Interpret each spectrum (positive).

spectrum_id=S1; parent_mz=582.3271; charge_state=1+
#1 319.184:5
#2 318.180:23 <C17H24N3O3+>
#3 273.159:3
#4 265.154:8 <C14H21N2O3+>
#5 223.123:4 <C15H15N2+>
#6 213.159:4
#7 205.097:20 <C11H13N2O2+>
#8 185.165:7 <C10H21N2O+>
#9 177.102:21 <C10H13N2O+>
#10 166.085:6 <C9H12NO2+>
#11 137.060:6 <C8H9O2+>
#12 120.081:14
#13 110.071:4
#14 89.060:3
#15 87.100:4
#16 86.096:100 <C5H12N+>
#17 72.081:16 <C4H10N+>
#18 70.065:9 <C4H8N+>
#19 69.070:2
END
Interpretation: Ion C31H44N5O6+, likely [M+H]+ of C31H43N5O6; structure open. Estimated probability 0.99. RT = 3.3 min.
Structure candidates for C31H43N5O6 [M+H]+, most likely first: 20% CCC(C)C(NC(=O)C(Cc1ccccc1)NC(=O)CN)C(=O)NC(C(=O)NC(Cc1ccccc1)C(=O)O)C(C)C (in silico); 80% not listed

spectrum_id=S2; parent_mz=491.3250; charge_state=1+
#1 326.243:4
#2 280.173:4
#3 279.170:24 <C15H23N2O3+>
#4 279.133:4 <C14H19N2O4+>
#5 261.159:7 <C15H21N2O2+>
#6 247.143:6 <C14H19N2O2+>
#7 233.165:11 <C14H21N2O+>
#8 231.169:4
#9 227.176:2
#10 219.149:6 <C13H19N2O+>
#11 214.163:5
#12 213.159:29 <C11H21N2O2+>
#13 186.168:4
#14 185.165:36 <C10H21N2O+>
#15 166.086:4 <C9H12NO2+>
#16 121.084:2
#17 120.081:43
#18 116.071:8 <C5H10NO2+>
#19 87.100:5
#20 86.096:100 <C5H12N+>
#21 72.081:23 <C4H10N+>
#22 70.065:29 <C4H8N+>
END
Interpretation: Ion C26H43N4O5+, likely [M+H]+ of C26H42N4O5; structure open. Likely class: Polypeptides. Estimated probability 0.98. RT = 3.2 min

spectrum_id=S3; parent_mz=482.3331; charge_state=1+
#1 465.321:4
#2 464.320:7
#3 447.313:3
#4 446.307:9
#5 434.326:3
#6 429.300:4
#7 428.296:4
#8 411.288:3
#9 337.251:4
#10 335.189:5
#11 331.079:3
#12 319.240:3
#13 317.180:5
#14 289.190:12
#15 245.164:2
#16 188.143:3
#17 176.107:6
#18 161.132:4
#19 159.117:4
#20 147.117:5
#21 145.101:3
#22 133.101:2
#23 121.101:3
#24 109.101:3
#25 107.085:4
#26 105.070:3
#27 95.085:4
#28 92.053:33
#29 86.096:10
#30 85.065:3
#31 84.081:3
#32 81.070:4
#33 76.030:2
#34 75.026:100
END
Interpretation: Unassigned. RT = 4.2 min

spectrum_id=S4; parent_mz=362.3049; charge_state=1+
#1 362.305:100 <precursor>
#2 271.245:4
#3 270.242:26 <C16H32NO2+ (loss of C7H8)>
#4 92.057:4
#5 91.054:54 <C7H7+>
#6 71.049:1
#7 58.066:21 <C3H8N+>
END
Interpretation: Ion formula C23H40NO2+; adduct and structure open. Estimated probability 1.00. RT = 4.3 min

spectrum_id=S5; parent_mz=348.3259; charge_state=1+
#1 348.326:100 <precursor>
#2 279.232:1
#3 277.216:2
#4 257.266:4
#5 256.263:24 <C16H34NO+ (loss of C7H8)>
#6 95.085:1
#7 92.057:3
#8 91.054:45 <C7H7+>
#9 81.070:1
#10 58.066:15 <C3H8N+>
END
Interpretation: Ion formula C23H42NO+; adduct and structure open. Estimated probability 1.00. RT = 4.3 min

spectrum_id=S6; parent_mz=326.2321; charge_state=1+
#1 326.232:12 <precursor>
#2 308.221:8 <C18H30NO3+ (loss of H2O)>
#3 291.195:8 <C18H27O3+ (loss of H2O + NH3)>
#4 291.158:10
#5 280.227:7 <C17H30NO2+ (loss of CH2O2)>
#6 262.216:7 <C17H28NO+ (loss of CH2O2 + H2O)>
#7 255.137:6
#8 177.127:15 <C12H17O+>
#9 159.117:6 <C12H15+>
#10 149.133:13 <C11H17+>
#11 135.117:24 <C10H15+>
#12 135.080:6 <C9H11O+>
#13 133.100:11 <C10H13+>
#14 132.102:67 <C6H14NO2+>
#15 131.086:7 <C10H11+>
#16 128.107:8 <C7H14NO+>
#17 125.096:6 <C8H13O+>
#18 123.080:7 <C8H11O+>
#19 121.101:11 <C9H13+>
#20 119.086:6 <C9H11+>
#21 117.070:3
#22 109.101:9 <C8H13+>
#23 107.086:12 <C8H11+>
#24 105.070:8 <C8H9+>
#25 97.101:6 <C7H13+>
#26 97.065:6 <C6H9O+>
#27 95.085:15 <C7H11+>
#28 93.070:17 <C7H9+>
#29 91.054:6 <C7H7+>
#30 87.100:5
#31 86.097:100 <C5H12N+>
#32 83.049:9 <C5H7O+>
#33 81.070:15 <C6H9+>
#34 79.054:10 <C6H7+>
#35 69.070:10 <C5H9+>
#36 67.054:8 <C5H7+>
END
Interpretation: Ion formula C18H32NO4+; adduct and structure open. Estimated probability 1.00. RT = 3.6 min

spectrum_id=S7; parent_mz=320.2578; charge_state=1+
#1 320.258:100 <precursor>
#2 229.199:4
#3 228.196:27 <C13H26NO2+ (loss of C7H8)>
#4 92.058:3
#5 91.054:51 <C7H7+>
#6 58.066:15 <C3H8N+>
END
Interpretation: Ion C20H34NO2+, likely [M]+ of C20H34NO2; structure open. Likely class: Benzene and substituted derivatives. Estimated probability 0.94. RT = 3.5 min.
Structure candidates for C20H34NO2 [M]+, most likely first: 17% C[N+](C)(CCCCCCCCCCC(=O)O)Cc1ccccc1 (in silico); 83% not listed

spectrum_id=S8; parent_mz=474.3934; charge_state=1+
#1 474.394:100 <precursor>
#2 456.385:8 <C30H50NO2+ (loss of H2O)>
#3 439.358:4 <C30H47O2+ (loss of H2O + NH3)>
#4 432.278:9
#5 217.159:4 <C15H21O+>
#6 205.159:5 <C14H21O+>
#7 203.179:10 <C15H23+>
#8 203.143:12 <C14H19O+>
#9 201.163:4 <C15H21+>
#10 189.164:5 <C14H21+>
#11 189.127:4 <C13H17O+>
#12 187.148:5 <C14H19+>
#13 175.148:4 <C13H19+>
#14 175.111:8 <C12H15O+>
#15 173.132:4 <C13H17+>
#16 163.148:5 <C12H19+>
#17 161.132:8 <C12H17+>
#18 161.096:4 <C11H13O+>
#19 159.116:7 <C12H15+>
#20 149.132:7 <C11H17+>
#21 149.096:8 <C10H13O+>
#22 147.117:9 <C11H15+>
#23 145.101:6 <C11H13+>
#24 135.117:14 <C10H15+>
#25 135.080:15 <C9H11O+>
#26 133.101:9 <C10H13+>
#27 127.112:8 <C8H15O+>
#28 123.117:11 <C9H15+>
#29 121.101:13 <C9H13+>
#30 119.085:7 <C9H11+>
#31 109.101:17 <C8H13+>
#32 107.085:11 <C8H11+>
#33 95.085:16 <C7H11+>
#34 93.070:5 <C7H9+>
#35 81.070:8 <C6H9+>
#36 69.070:4 <C5H9+>
END
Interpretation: Ion formula C30H52NO3+; adduct and structure open. Estimated probability 1.00. RT = 4.1 min

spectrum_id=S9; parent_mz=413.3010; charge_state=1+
#1 413.303:15 <precursor>
#2 395.290:39 <C22H39N2O4+ (loss of H2O)>
#3 377.279:29 <C22H37N2O3+ (loss of 2 H2O)>
#4 377.199:23
#5 360.272:8
#6 359.269:29 <C22H35N2O2+ (loss of 3 H2O)>
#7 359.188:23
#8 330.242:10 <C21H32NO2+ (loss of CH9NO3)>
#9 295.225:28 <C18H31O3+>
#10 277.215:43 <C18H29O2+>
#11 229.155:8 <C11H21N2O3+>
#12 213.123:9 <C10H17N2O3+>
#13 211.144:65 <C11H19N2O2+>
#14 189.112:8 <C9H17O4+>
#15 184.097:44 <C9H14NO3+>
#16 182.118:60 <C10H16NO2+>
#17 151.112:9 <C10H15O+>
#18 149.133:8 <C11H17+>
#19 147.117:16 <C11H15+>
#20 139.112:17 <C9H15O+>
#21 135.117:9 <C10H15+>
#22 121.101:23 <C9H13+>
#23 119.086:14 <C9H11+>
#24 109.101:25 <C8H13+>
#25 107.085:15 <C8H11+>
#26 107.049:9 <C7H7O+>
#27 99.080:10 <C6H11O+>
#28 95.085:26 <C7H11+>
#29 93.070:20 <C7H9+>
#30 86.096:10 <C5H12N+>
#31 84.081:10 <C5H10N+>
#32 83.086:8 <C6H11+>
#33 81.070:32 <C6H9+>
#34 70.065:100 <C4H8N+>
#35 69.070:9 <C5H9+>
#36 67.055:10 <C5H7+>
END
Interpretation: Tentative composition C22H41N2O5+. Estimated probability 0.78. RT = 3.6 min

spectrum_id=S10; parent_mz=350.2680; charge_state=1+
#1 350.269:100 <precursor>
#2 332.222:3
#3 315.195:1
#4 305.266:3
#5 304.262:10 <C20H34NO+ (loss of CH2O2)>
#6 277.216:2 <C18H29O2+ (loss of C3H7NO)>
#7 273.159:1
#8 259.209:2
#9 258.206:18 <C14H28NO3+ (loss of C7H8)>
#10 224.091:1
#11 212.201:6 <C13H26NO+>
#12 202.123:4
#13 196.206:3 <C13H26N+>
#14 159.117:1
#15 148.075:4 <C9H10NO+>
#16 147.044:1
#17 145.101:1
#18 135.117:1
#19 133.101:1
#20 131.049:7 <C9H7O+>
#21 125.096:1
#22 121.101:2 <C9H13+>
#23 109.101:3 <C8H13+>
#24 107.085:1
#25 105.070:2 <C8H9+>
#26 95.085:4 <C7H11+>
#27 92.057:3
#28 91.054:47 <C7H7+>
#29 90.977:3
#30 86.096:5 <C5H12N+>
#31 84.081:1
#32 81.070:3 <C6H9+>
#33 70.065:3 <C4H8N+>
#34 69.070:2 <C5H9+>
#35 67.054:2 <C5H7+>
#36 58.066:14 <C3H8N+>
END
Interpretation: Ion C21H36NO3+, likely [M]+ of C21H36NO3; structure open. Estimated probability 0.77. RT = 3.3 min.
Structure candidates for C21H36NO3 [M]+, most likely first: 15% C[N+](C)(CCCCCCCCCCC(O)C(=O)O)Cc1ccccc1 (in silico); 85% not listed

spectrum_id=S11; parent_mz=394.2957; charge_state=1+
#1 394.296:100 <precursor>
#2 377.285:15
#3 377.231:8
#4 376.284:23 <C23H38NO3+ (loss of H2O)>
#5 359.268:15
#6 349.295:10
#7 348.290:31 <C22H38NO2+ (loss of CH2O2)>
#8 348.253:3 <C21H34NO3+ (loss of C2H6O)>
#9 335.220:10 <C20H31O4+ (loss of C3H9N)>
#10 330.244:4 <C21H32NO2+ (loss of C2H8O2)>
#11 277.216:3 <C18H29O2+>
#12 210.150:5
#13 166.160:3 <C11H20N+>
#14 147.117:5 <C11H15+>
#15 145.102:4 <C11H13+>
#16 140.071:3 <C7H10NO2+>
#17 133.101:7 <C10H13+>
#18 131.086:4 <C10H11+>
#19 121.101:8 <C9H13+>
#20 119.086:5 <C9H11+>
#21 109.101:9 <C8H13+>
#22 107.085:4 <C8H11+>
#23 105.070:4 <C8H9+>
#24 100.076:15 <C5H10NO+>
#25 97.101:4 <C7H13+>
#26 95.086:13 <C7H11+>
#27 93.070:10 <C7H9+>
#28 91.054:4 <C7H7+>
#29 86.060:4 <C4H8NO+>
#30 81.070:19 <C6H9+>
#31 79.055:3 <C6H7+>
#32 74.060:4 <C3H8NO+>
#33 70.065:19 <C4H8N+>
#34 69.070:4 <C5H9+>
#35 68.050:3 <C4H6N+>
#36 67.055:8 <C5H7+>
END
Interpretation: Tentative composition C23H40NO4+. Estimated probability 0.59. RT = 4.3 min

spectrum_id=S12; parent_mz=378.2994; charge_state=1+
#1 378.300:100 <precursor>
#2 361.287:3
#3 307.262:2 <C20H35O2+ (loss of C3H5NO)>
#4 305.247:2
#5 287.240:4
#6 286.237:21 <C16H32NO3+ (loss of C7H8)>
#7 270.242:8 <C16H32NO2+>
#8 268.227:3 <C16H30NO2+>
#9 249.184:2 <C16H25O2+>
#10 149.133:3 <C11H17+>
#11 137.132:3 <C10H17+>
#12 135.117:3 <C10H15+>
#13 133.101:2
#14 127.075:2
#15 123.117:3 <C9H15+>
#16 121.101:3 <C9H13+>
#17 111.080:2
#18 109.101:5 <C8H13+>
#19 107.085:4 <C8H11+>
#20 99.080:2
#21 97.101:2
#22 95.086:6 <C7H11+>
#23 95.049:2
#24 93.070:2 <C7H9+>
#25 92.058:3
#26 91.054:45 <C7H7+>
#27 89.107:2
#28 86.097:5 <C5H12N+>
#29 84.081:2
#30 83.086:3 <C6H11+>
#31 81.070:6 <C6H9+>
#32 72.081:6 <C4H10N+>
#33 70.065:4 <C4H8N+>
#34 69.070:3 <C5H9+>
#35 67.055:2
#36 58.066:16 <C3H8N+>
END
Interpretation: Ion formula C23H40NO3+; adduct and structure open. Estimated probability 0.96. RT = 3.3 min

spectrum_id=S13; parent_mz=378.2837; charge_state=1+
#1 361.285:16
#2 361.240:8
#3 325.237:36 <C19H33O4+ (loss of 2 H2O + NH3)>
#4 307.226:28 <C19H31O3+ (loss of H9NO3)>
#5 294.215:23
#6 293.210:100 <C18H29O3+ (loss of CH11NO3)>
#7 289.215:17 <C19H29O2+ (loss of H11NO4)>
#8 279.231:15 <C18H31O2+ (loss of CH9NO4)>
#9 276.203:19
#10 275.200:83 <C18H27O2+>
#11 257.190:15
#12 239.179:13
#13 217.143:8 <C11H21O4+>
#14 149.133:11 <C11H17+>
#15 149.096:8 <C10H13O+>
#16 147.117:16 <C11H15+>
#17 145.101:15 <C11H13+>
#18 133.101:17 <C10H13+>
#19 131.085:8 <C10H11+>
#20 125.096:13 <C8H13O+>
#21 121.101:38 <C9H13+>
#22 119.085:15 <C9H11+>
#23 109.101:23 <C8H13+>
#24 107.085:24 <C8H11+>
#25 105.070:8 <C8H9+>
#26 97.101:14 <C7H13+>
#27 95.085:46 <C7H11+>
#28 93.070:20 <C7H9+>
#29 86.096:21
#30 84.081:12
#31 83.086:8 <C6H11+>
#32 81.070:35 <C6H9+>
#33 79.054:13 <C6H7+>
#34 72.081:19
#35 69.070:12 <C5H9+>
#36 67.055:30 <C5H7+>
END
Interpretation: Ion formula C19H40NO6+; adduct and structure open. Estimated probability 0.99. RT = 4.3 min

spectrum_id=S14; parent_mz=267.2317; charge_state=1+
#1 267.231:100 <precursor>
#2 250.224:2
#3 249.222:9 <C17H29O+ (loss of H2O)>
#4 231.210:10 <C17H27+ (loss of 2 H2O)>
#5 223.116:1
#6 175.149:3
#7 163.148:2 <C12H19+>
#8 149.132:26 <C11H17+>
#9 147.117:5
#10 137.132:2 <C10H17+>
#11 136.120:5
#12 136.062:2
#13 135.117:40 <C10H15+>
#14 133.101:4 <C10H13+>
#15 123.116:8 <C9H15+>
#16 122.104:2
#17 121.101:23 <C9H13+>
#18 119.085:1
#19 111.117:2 <C8H15+>
#20 110.105:2
#21 109.101:24 <C8H13+>
#22 107.085:13 <C8H11+>
#23 105.070:2 <C8H9+>
#24 97.101:5 <C7H13+>
#25 97.065:2 <C6H9O+>
#26 95.085:33 <C7H11+>
#27 95.049:1
#28 93.070:14 <C7H9+>
#29 87.044:6 <C4H7O2+>
#30 83.086:7 <C6H11+>
#31 83.049:2 <C5H7O+>
#32 81.070:28 <C6H9+>
#33 79.054:7 <C6H7+>
#34 69.070:8 <C5H9+>
#35 67.055:21 <C5H7+>
#36 55.055:5 <C4H7+>
END
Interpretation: Ion formula C17H31O2+; adduct and structure open. Estimated probability 1.00. RT = 4.3 min

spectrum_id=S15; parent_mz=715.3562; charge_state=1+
#1 715.349:4 <precursor>
#2 470.219:5
#3 463.180:3
#4 315.144:6
#5 298.117:5 <C16H16N3O3+>
#6 294.123:5 <C17H16N3O2+>
#7 284.138:31 <C16H18N3O2+>
#8 256.144:31 <C15H18N3O+>
#9 246.145:6
#10 239.117:18 <C15H15N2O+>
#11 229.154:4
#12 229.118:14 <C10H17N2O4+>
#13 228.135:19 <C10H18N3O3+>
#14 213.122:3
#15 204.113:4 <C11H14N3O+>
#16 201.123:4
#17 183.112:3
#18 177.055:4
#19 171.064:4
#20 170.060:31 <C11H8NO+>
#21 160.095:3
#22 159.092:100 <C10H11N2+>
#23 155.081:3
#24 136.075:3
#25 133.086:5
#26 131.068:4
#27 130.065:47 <C9H8N+>
#28 125.071:21 <C6H9N2O+>
#29 120.081:11
#30 116.070:4
#31 101.071:3
#32 89.060:18
#33 86.097:35 <C5H12N+>
#34 84.044:5 <C4H6NO+>
#35 72.081:9 <C4H10N+>
#36 70.065:69 <C4H8N+>
END
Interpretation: Ion C37H47N8O7+, likely [M+H]+ of C37H46N8O7; structure open. Estimated probability 0.97. RT = 3.2 min

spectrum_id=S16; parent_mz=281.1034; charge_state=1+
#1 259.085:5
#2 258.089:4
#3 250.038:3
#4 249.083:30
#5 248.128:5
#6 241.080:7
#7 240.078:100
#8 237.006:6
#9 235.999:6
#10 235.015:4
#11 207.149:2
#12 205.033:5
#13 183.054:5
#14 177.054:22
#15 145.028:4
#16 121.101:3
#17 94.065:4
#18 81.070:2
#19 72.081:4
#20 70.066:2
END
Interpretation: Unknown. RT = 3.2 min

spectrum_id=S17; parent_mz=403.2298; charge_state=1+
#1 403.230:100 <precursor>
#2 332.212:12
#3 331.209:72 <C15H32NaO6+ (loss of C3H4O2)>
#4 206.054:3
#5 86.096:4
#6 72.081:1
#7 70.065:3
END
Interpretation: Ion C18H36NaO8+, likely [M+Na]+ of C18H36O8; structure open. Estimated probability 0.95. RT = 3.3 min.
Structure candidates for C18H36O8 [M+Na]+, most likely first: 24% CCC(C)COCCOCCOCCOCCOCCOCCC(=O)O; 23% CC(O)COC(C)COC(C)COC(C)COC(C)COCCC(=O)O; 4% CCCCCOCCOCCOCCOCCOCCOCCC(=O)O; 49% not listed

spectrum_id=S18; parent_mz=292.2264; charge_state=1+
#1 292.226:100 <precursor>
#2 275.198:13
#3 275.163:9
#4 274.216:16 <C18H28NO+ (loss of H2O)>
#5 200.201:9 <C12H26NO+ (loss of C6H4O)>
#6 168.102:7 <C9H14NO2+>
#7 163.111:6 <C11H15O+>
#8 161.096:3 <C11H13O+>
#9 159.117:7 <C12H15+>
#10 151.112:20 <C10H15O+>
#11 149.096:3 <C10H13O+>
#12 149.060:9 <C9H9O2+>
#13 147.117:7 <C11H15+>
#14 145.101:6 <C11H13+>
#15 137.059:11 <C8H9O2+>
#16 135.117:3 <C10H15+>
#17 135.080:3 <C9H11O+>
#18 133.101:3 <C10H13+>
#19 131.086:6 <C10H11+>
#20 121.101:6 <C9H13+>
#21 119.085:8 <C9H11+>
#22 115.086:7
#23 107.085:10 <C8H11+>
#24 105.070:7 <C8H9+>
#25 99.080:3 <C6H11O+>
#26 95.086:12 <C7H11+>
#27 95.049:9 <C6H7O+>
#28 93.070:8 <C7H9+>
#29 91.054:18 <C7H7+>
#30 83.086:3 <C6H11+>
#31 81.070:12 <C6H9+>
#32 79.055:3 <C6H7+>
#33 69.070:4 <C5H9+>
#34 67.054:9 <C5H7+>
#35 58.066:4 <C3H8N+>
#36 55.055:4 <C4H7+>
END
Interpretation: Ion formula C18H30NO2+; adduct and structure open. Possibly formed in the source. Estimated probability 0.99. RT = 3.4 min

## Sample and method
Organism or sample type: Mus musculus
MS platform: Q Exactive
Sample: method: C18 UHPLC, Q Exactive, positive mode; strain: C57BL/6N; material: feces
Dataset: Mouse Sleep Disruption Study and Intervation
Tags: Sleep Disruption
